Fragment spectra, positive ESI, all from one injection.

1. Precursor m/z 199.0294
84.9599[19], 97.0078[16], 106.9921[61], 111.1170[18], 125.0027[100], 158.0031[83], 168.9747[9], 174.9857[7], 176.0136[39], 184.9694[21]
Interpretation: No annotation. Eluted at 0.7 min.

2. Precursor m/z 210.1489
79.0545[6] = C6H7+ loss of C6H13NO2, 91.0543[21] = C7H7+ loss of C5H13NO2, 105.0700[19] = C8H9+ loss of C4H11NO2, 107.0856[48] = C8H11+ loss of C4H9NO2, 109.0649[10] = C7H9O+ loss of C5H11NO, 119.0492[6], 151.0392[11], 151.0756[11] = C9H11O2+ loss of C3H9N, 192.1020[31], 210.1490[100] = C12H20NO2+ (precursor)
Interpretation: Ion formula C12H20NO2+; adduct and structure open. Eluted at 0.7 min.

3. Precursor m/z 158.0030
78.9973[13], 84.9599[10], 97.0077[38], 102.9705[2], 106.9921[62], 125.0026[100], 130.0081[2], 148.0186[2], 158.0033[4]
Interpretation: Not annotated. Eluted at 0.8 min.

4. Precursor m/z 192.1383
90.9479[1], 105.0700[15] = C8H9+ loss of C4H9NO, 118.8805[1], 128.0196[1], 133.0649[59] = C9H9O+ loss of C3H9N, 133.9661[1], 151.9770[2], 174.1492[1], 192.1385[100] = C12H18NO+ (precursor)
Interpretation: Ion formula C12H18NO+; adduct and structure open. Eluted at 0.7 min.
Chance of each structure for C12H18NO [M]+: (4-acetylphenyl)methyl-trimethylazanium, CC(=O)c1ccc(C[N+](C)(C)C)cc1 (46%) | trimethyl-(2-oxo-3-phenylpropyl)azanium, C[N+](C)(C)CC(=O)Cc1ccccc1 (6%) | trimethyl-(2-oxo-1-phenylpropyl)azanium, CC(=O)C(c1ccccc1)[N+](C)(C)C (5%) | none of these (43%)

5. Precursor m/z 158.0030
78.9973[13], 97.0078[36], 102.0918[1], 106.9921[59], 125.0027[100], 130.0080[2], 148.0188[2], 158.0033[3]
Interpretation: Unknown. Eluted at 1.0 min.

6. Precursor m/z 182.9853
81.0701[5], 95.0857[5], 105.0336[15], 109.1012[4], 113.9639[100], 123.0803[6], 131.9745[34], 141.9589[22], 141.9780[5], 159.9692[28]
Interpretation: No confident match or formula. Eluted at 1.1 min.

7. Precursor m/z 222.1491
91.0544[15] = C7H7+ loss of C6H13NO2, 117.0701[6] = C9H9+ loss of C4H11NO2, 119.0493[21] = C8H7O+ loss of C5H13NO, 133.0652[9] = C9H9O+ loss of C4H11NO, 135.0444[7] = C8H7O2+ loss of C5H13N, 145.0652[14] = C10H9O+ loss of C3H11NO, 163.0392[92], 163.0756[100] = C10H11O2+ loss of C3H9N, 178.1229[19] = C11H16NO+ loss of C2H4O, 222.1484[95] = C13H20NO2+ (precursor)
Interpretation: Ion formula C13H20NO2+; adduct and structure open. Eluted at 0.7 min.

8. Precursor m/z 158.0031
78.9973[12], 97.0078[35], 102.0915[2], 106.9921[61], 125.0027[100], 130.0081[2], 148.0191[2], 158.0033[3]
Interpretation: No confident match or formula. Eluted at 1.6 min.

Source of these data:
Acquired on: Q-Exactive
Run type: blank
Method: Q-Exactive LC-MS/MS
Project: DOM Scripps Pier - 02162016
Tags: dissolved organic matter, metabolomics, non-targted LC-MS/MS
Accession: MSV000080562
